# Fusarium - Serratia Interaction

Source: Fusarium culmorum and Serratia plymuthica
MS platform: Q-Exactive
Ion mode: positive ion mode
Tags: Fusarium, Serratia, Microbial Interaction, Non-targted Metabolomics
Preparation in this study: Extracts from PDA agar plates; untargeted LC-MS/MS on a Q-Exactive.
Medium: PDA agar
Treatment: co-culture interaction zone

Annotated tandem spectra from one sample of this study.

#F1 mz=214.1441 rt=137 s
81.0336=8 C5H5O+,85.0887=9,86.0967=19 C5H12N+,88.0759=12 C4H10NO+,98.0600=8 C5H8NO+
99.0442=41 C5H7O2+,110.0602=11 C6H8NO+,117.0547=65 C5H9O3+,124.0759=14 C7H10NO+,128.0707=34 C6H10NO2+
140.0704=10 C7H10NO2+,141.0007=38,152.0708=7 C8H10NO2+,158.0273=22,166.0863=10 C9H12NO2+
168.1016=11 C9H14NO2+,168.1386=39 C10H18NO+,170.0810=8 C8H12NO3+,196.0603=6,196.0972=22
196.1334=29 C11H18NO2+,214.1437=100 C11H20NO3+ precursor
Result: Ion formula C11H20NO3+; adduct and structure open. Confidence 1.00.

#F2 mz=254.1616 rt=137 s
125.0710=3,167.1181=6 C9H15N2O+,194.1290=13 C10H16N3O+,195.1129=91 C10H15N2O2+,237.1349=6 C11H17N4O2+
254.1613=100 C11H20N5O2+ precursor
Result: Ion formula C11H20N5O2+; adduct and structure open. Likely class: Carboxylic acids and derivatives. Confidence 1.00.

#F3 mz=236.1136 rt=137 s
75.0267=2,86.0967=5,126.0917=10,128.1069=6,142.1228=5
158.1178=15 C8H16NO2+,159.0655=100 C7H11O4+,166.0532=16,172.0971=40 C8H14NO3+,188.1283=7
204.1229=10,218.1390=4
Result: Ion formula C9H18NO6+; adduct and structure open. Confidence 0.94.

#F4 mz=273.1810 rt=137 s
84.0810=9 C5H10N+,86.0966=18 C5H12N+,110.0600=2 C6H8NO+,111.0430=2,126.0917=3 C7H12NO+
128.0708=3 C6H10NO2+,128.1071=17 C7H14NO+,140.0708=4 C7H10NO2+,145.1337=9 C7H17N2O+,156.1387=10 C9H18NO+
178.1230=5 C11H16NO+,185.0422=13,195.1492=3 C11H19N2O+,196.1333=17 C11H18NO2+,198.0961=3
213.1601=14 C11H21N2O2+,214.1441=3 C11H20NO3+,227.1755=4 C12H23N2O2+,237.1601=2 C13H21N2O2+,255.0827=4
255.1706=32 C13H23N2O3+,273.1810=100 C13H25N2O4+ precursor
Result: C13H25N2O4+; most likely C13H24N2O4 as [M+H]+. No structure assigned. Confidence 0.97.
Structure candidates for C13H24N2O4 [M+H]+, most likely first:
  0.19 CC(=O)NCCCCCNC(=O)CCCCC(=O)O (in silico)
  0.81 something else

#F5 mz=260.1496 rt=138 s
86.0966=11 C5H12N+,127.0629=3,128.0707=11 C6H10NO2+,132.1020=2,140.0706=3
196.1334=17 C11H18NO2+,214.1440=100 C11H20NO3+,242.1389=6 C12H20NO4+,260.1494=28 C12H22NO5+ precursor
Result: C12H22NO5+; most likely C12H21NO5 as [M+H]+. No structure assigned. Likely class: Carboxylic acids and derivatives. Confidence 0.99.

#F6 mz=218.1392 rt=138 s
88.0759=3,98.0603=8 C5H8NO+,100.0760=3,114.0551=3,114.0915=18 C6H12NO+
122.0600=7 C7H8NO+,126.0550=8,126.0915=41 C7H12NO+,128.0709=7 C6H10NO2+,128.1072=24 C7H14NO+
131.1183=8,144.1025=3,146.0813=2,154.0865=3,158.1183=3
160.0606=3,172.0977=10 C8H14NO3+,172.1335=100 C9H18NO2+,173.1284=18,200.0923=3
200.1286=3,218.1390=40 C10H20NO4+ precursor
Result: Ion formula C10H20NO4+; adduct and structure open. Likely class: Carboxylic acids and derivatives. Confidence 1.00.

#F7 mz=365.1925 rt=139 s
86.0967=9 C5H12N+,122.0601=15 C7H8NO+,126.0548=3,132.1022=11 C6H14NO2+,152.0711=3
154.0866=10 C8H12NO2+,164.1075=3,170.0813=6 C8H12NO3+,188.0918=10 C8H14NO4+,203.1390=16 C9H19N2O3+
210.1126=8,235.1438=14 C13H19N2O2+,263.1393=6 C14H19N2O3+,265.1547=2,281.1497=100 C14H21N2O4+
283.1652=2,293.1506=3,311.1599=18 C15H23N2O5+,329.1712=26 C15H25N2O6+,347.1807=8 C15H27N2O7+
Result: C15H29N2O8+; most likely C15H28N2O8 as [M+H]+. No structure assigned. Likely class: Carboxylic acids and derivatives. Confidence 0.97.

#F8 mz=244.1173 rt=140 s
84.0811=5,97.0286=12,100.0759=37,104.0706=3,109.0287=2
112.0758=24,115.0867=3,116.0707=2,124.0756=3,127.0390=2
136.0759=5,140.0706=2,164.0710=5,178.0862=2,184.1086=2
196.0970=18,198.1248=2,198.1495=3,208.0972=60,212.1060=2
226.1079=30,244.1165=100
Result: No confident match or formula.

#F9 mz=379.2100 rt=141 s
150.0916=32 C9H12NO+,180.1019=6 C10H14NO2+,182.1174=7 C10H16NO2+,196.0968=11 C10H14NO3+,198.1126=8 C10H16NO3+
216.1235=13 C10H18NO4+,217.1555=8 C10H21N2O3+,249.1595=8 C14H21N2O2+,295.1653=100 C15H23N2O4+,325.1756=13 C16H25N2O5+
343.1870=22 C16H27N2O6+,361.1983=8 C16H29N2O7+
Result: C16H31N2O8+; most likely C16H30N2O8 as [M+H]+. No structure assigned. Likely class: Carboxylic acids and derivatives. Confidence 0.99.
Structure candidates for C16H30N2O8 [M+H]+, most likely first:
  0.15 CC(C)C(NC(=O)C(NCC(=O)C(O)C(O)C(O)CO)C(C)C)C(=O)O (in silico)
  0.04 CC(C)C(NC(=O)C(NCC1(O)OCC(O)C(O)C1O)C(C)C)C(=O)O (in silico)
  0.81 something else

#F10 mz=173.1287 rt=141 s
86.0966=2,113.1075=6 C6H13N2+,114.0915=100 C6H12NO+,131.1180=55 C6H15N2O+,149.9407=3
173.1287=16 C8H17N2O2+ precursor
Result: Ion formula C8H17N2O2+; adduct and structure open. Likely class: Carboxylic acids and derivatives. Confidence 1.00.

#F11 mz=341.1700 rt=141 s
143.0323=9 C4H8NaO4+,179.1161=25 C8H16N2NaO+,180.9214=4,221.1264=97 C10H18N2NaO2+,251.1361=8 C11H20N2NaO3+
298.1883=5,305.1473=22,341.1697=100 C14H26N2NaO6+ precursor
Result: Ion formula C14H26N2NaO6+; adduct and structure open. This ion alone may not settle the call. Confidence 0.91.

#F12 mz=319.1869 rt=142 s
85.0763=5 C4H9N2+,96.0808=7 C6H10N+,97.0760=5 C5H9N2+,98.0968=5 C6H12N+,112.0758=41 C6H10NO+
114.0917=6 C6H12NO+,122.0966=7 C8H12N+,124.0757=5 C7H10NO+,139.1234=7 C8H15N2+,140.1071=100 C8H14NO+
154.0866=14 C8H12NO2+,157.1338=16 C8H17N2O+,162.0767=8 C6H12NO4+,172.0970=31 C8H14NO3+,188.0918=9 C8H14NO4+
190.1077=42 C8H16NO4+,199.0958=7 C10H15O4+,214.1076=17 C10H16NO4+,216.1227=5 C10H18NO4+,283.1652=62 C14H23N2O4+
301.1756=78 C14H25N2O5+,319.1869=73 C14H27N2O6+ precursor
Result: C14H27N2O6+; most likely C14H26N2O6 as [M+H]+. No structure assigned. Confidence 0.76.

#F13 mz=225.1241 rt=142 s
97.0762=9 C5H9N2+,104.9924=1,112.0871=1,137.0708=3 C7H9N2O+,155.0817=3 C7H11N2O2+
165.1025=27 C9H13N2O+,179.1179=3 C10H15N2O+,181.0974=6 C9H13N2O2+,193.0972=3 C10H13N2O2+,207.1131=46 C11H15N2O2+
225.1238=100 C11H17N2O3+ precursor
Result: C11H17N2O3+; most likely C11H16N2O3 as [M+H]+. No structure assigned. Confidence 0.95.

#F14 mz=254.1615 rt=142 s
125.0709=3,167.1180=7 C9H15N2O+,194.1289=14 C10H16N3O+,195.1128=98 C10H15N2O2+,237.1348=6 C11H17N4O2+
254.1612=100 C11H20N5O2+ precursor
Result: Ion formula C11H20N5O2+; adduct and structure open. Likely class: Carboxylic acids and derivatives. Confidence 1.00.

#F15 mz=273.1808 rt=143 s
84.0810=8 C5H10N+,86.0966=16 C5H12N+,88.0759=3 C4H10NO+,128.0708=2,128.1071=16 C7H14NO+
140.0705=4 C7H10NO2+,145.1336=8 C7H17N2O+,156.1386=45 C9H18NO+,178.1226=3 C11H16NO+,183.0854=2
185.0423=16,195.1495=2,196.1335=17 C11H18NO2+,197.0919=2,198.0952=6
213.1603=12 C11H21N2O2+,214.1441=2 C11H20NO3+,227.1756=3 C12H23N2O2+,255.0824=8,255.1355=3
255.1707=32 C13H23N2O3+,273.1810=100 C13H25N2O4+ precursor
Result: C13H25N2O4+; most likely C13H24N2O4 as [M+H]+. No structure assigned. Confidence 0.96.
Structure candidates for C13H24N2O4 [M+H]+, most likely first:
  0.13 CC(=O)NCCCCCNC(=O)CCCCC(=O)O (in silico)
  0.87 something else

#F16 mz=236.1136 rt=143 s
86.0967=5,98.0599=2,126.0918=8,128.1070=5,158.1180=10 C8H16NO2+
159.0656=100 C7H11O4+,166.0536=10,172.0971=26 C8H14NO3+,204.1232=5
Result: Ion formula C9H18NO6+; adduct and structure open. Confidence 1.00.

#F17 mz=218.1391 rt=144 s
88.0760=5 C4H10NO+,96.0809=3,98.0599=4 C5H8NO+,100.0760=8 C5H10NO+,112.1124=2
114.0551=6 C5H8NO2+,114.0916=12 C6H12NO+,126.0549=9,126.0916=50 C7H12NO+,128.0706=5 C6H10NO2+
128.1073=25 C7H14NO+,131.1181=7,144.1020=3,146.0814=6 C6H12NO3+,154.0867=7 C8H12NO2+
160.0609=3,168.0656=3,172.0975=13 C8H14NO3+,172.1335=100 C9H18NO2+,173.1290=13
194.9430=5,218.1391=43 C10H20NO4+ precursor
Result: Ion formula C10H20NO4+; adduct and structure open. Likely class: Carboxylic acids and derivatives. Confidence 1.00.

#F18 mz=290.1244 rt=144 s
84.9600=16,85.0288=14 C4H5O2+,86.0966=18 C5H12N+,98.0601=8 C5H8NO+,111.0441=20 C6H7O2+
122.0601=16 C7H8NO+,128.0707=23 C6H10NO2+,164.0708=7 C9H10NO2+,170.0816=8 C8H12NO3+,172.0976=7 C8H14NO3+
182.0815=55 C9H12NO3+,186.0763=17 C8H12NO4+,192.9101=11,194.0817=7 C10H12NO3+,200.0919=16 C9H14NO4+
224.0926=24 C11H14NO4+,236.0926=8 C12H14NO4+,248.9005=30,254.1025=21 C12H16NO5+,266.9105=22
272.1132=87 C12H18NO6+,290.1237=100 C12H20NO7+ precursor
Result: Ion formula C12H20NO7+; adduct and structure open. Confidence 0.99.

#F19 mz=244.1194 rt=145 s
84.0809=6 C5H10N+,97.0286=14 C5H5O2+,99.0444=2,100.0758=52 C5H10NO+,104.0707=7 C4H10NO2+
109.0287=2,112.0758=31 C6H10NO+,115.0868=5,116.0706=4 C5H10NO2+,124.0759=3 C7H10NO+
136.0759=5 C8H10NO+,140.0703=4 C7H10NO2+,164.0703=4 C9H10NO2+,180.1017=2,184.1088=4
196.0972=19 C10H14NO3+,198.1271=6,198.1494=3,208.0971=60 C11H14NO3+,212.1036=5
226.1077=38 C11H16NO4+,244.1198=100 C11H18NO5+ precursor
Result: Ion formula C11H18NO5+; adduct and structure open. Likely class: Organooxygen compounds. Confidence 0.99.
Structure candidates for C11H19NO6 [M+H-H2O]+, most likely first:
  0.09 O=C1CCCCN1CC1(O)OC(CO)C(O)C1O (in silico)
  0.04 O=C1CCCCN1CC1(O)OCC(O)C(O)C1O (in silico)
  0.87 something else

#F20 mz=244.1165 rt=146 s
84.0810=6 C5H10N+,97.0286=16 C5H5O2+,100.0759=56 C5H10NO+,104.0707=8 C4H10NO2+,112.0759=33 C6H10NO+
115.0867=6,116.0707=5 C5H10NO2+,124.0760=3 C7H10NO+,136.0760=5 C8H10NO+,140.0709=4 C7H10NO2+
141.0658=2,164.0707=5 C9H10NO2+,178.0866=3 C10H12NO2+,180.1023=2 C10H14NO2+,184.1084=4
196.0971=23 C10H14NO3+,198.1274=5,198.1485=5,208.0972=61 C11H14NO3+,212.1029=4
226.1079=36 C11H16NO4+,244.1197=100 C11H18NO5+ precursor
Result: Ion formula C11H18NO5+; adduct and structure open. Likely class: Organooxygen compounds. Confidence 0.99.
Structure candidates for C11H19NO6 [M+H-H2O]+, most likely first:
  0.09 O=C1CCCCN1CC1(O)OC(CO)C(O)C1O (in silico)
  0.04 O=C1CCCCN1CC1(O)OCC(O)C(O)C1O (in silico)
  0.87 something else

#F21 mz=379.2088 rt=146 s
105.0701=2,150.0917=34 C9H12NO+,180.1019=5 C10H14NO2+,182.1180=6 C10H16NO2+,196.0975=11 C10H14NO3+
198.1125=7 C10H16NO3+,216.1230=15 C10H18NO4+,217.1550=11 C10H21N2O3+,249.1601=11 C14H21N2O2+,295.1653=100 C15H23N2O4+
325.1771=11 C16H25N2O5+,343.1874=21 C16H27N2O6+,361.1957=9 C16H29N2O7+
Result: C16H31N2O8+; most likely C16H30N2O8 as [M+H]+. No structure assigned. Likely class: Carboxylic acids and derivatives. Confidence 0.99.
Structure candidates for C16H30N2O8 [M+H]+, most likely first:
  0.15 CC(C)C(NC(=O)C(NCC(=O)C(O)C(O)C(O)CO)C(C)C)C(=O)O (in silico)
  0.04 CC(C)C(NC(=O)C(NCC1(O)OCC(O)C(O)C1O)C(C)C)C(=O)O (in silico)
  0.81 something else

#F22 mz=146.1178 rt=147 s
86.0966=100 C5H12N+,86.9559=2,87.0806=20 C5H11O+,104.1071=60 C5H14NO+,128.0199=3
128.1071=55 C7H14NO+,146.1177=22 C7H16NO2+ precursor
Result: Ion formula C7H16NO2+; adduct and structure open. Confidence 1.00.

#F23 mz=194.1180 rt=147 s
107.0496=3 C7H7O+,124.0509=1,135.0443=47 C8H7O2+,170.9735=2,194.1180=100 C11H16NO2+ precursor
Result: Ion formula C11H16NO2+; adduct and structure open. Confidence 0.99.

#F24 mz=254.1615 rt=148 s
125.0710=3,167.1181=7 C9H15N2O+,194.1290=12 C10H16N3O+,195.1130=95 C10H15N2O2+,237.1349=6 C11H17N4O2+
254.1614=100 C11H20N5O2+ precursor
Result: Ion formula C11H20N5O2+; adduct and structure open. Likely class: Carboxylic acids and derivatives. Confidence 1.00.

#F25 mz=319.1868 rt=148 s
85.0765=5 C4H9N2+,96.0810=8 C6H10N+,97.0764=5 C5H9N2+,112.0758=46 C6H10NO+,114.0917=5 C6H12NO+
121.0653=4 C8H9O+,122.0968=7 C8H12N+,124.0761=5 C7H10NO+,139.1231=4,140.1071=100 C8H14NO+
154.0865=11 C8H12NO2+,157.1340=10 C8H17N2O+,162.0768=8 C6H12NO4+,172.0971=30 C8H14NO3+,188.0921=8 C8H14NO4+
190.1075=35 C8H16NO4+,198.1126=4,199.0969=5 C10H15O4+,214.1078=17 C10H16NO4+,283.1654=59 C14H23N2O4+
301.1758=75 C14H25N2O5+,319.1875=66 C14H27N2O6+ precursor
Result: C14H27N2O6+; most likely C14H26N2O6 as [M+H]+. No structure assigned. Confidence 0.75.
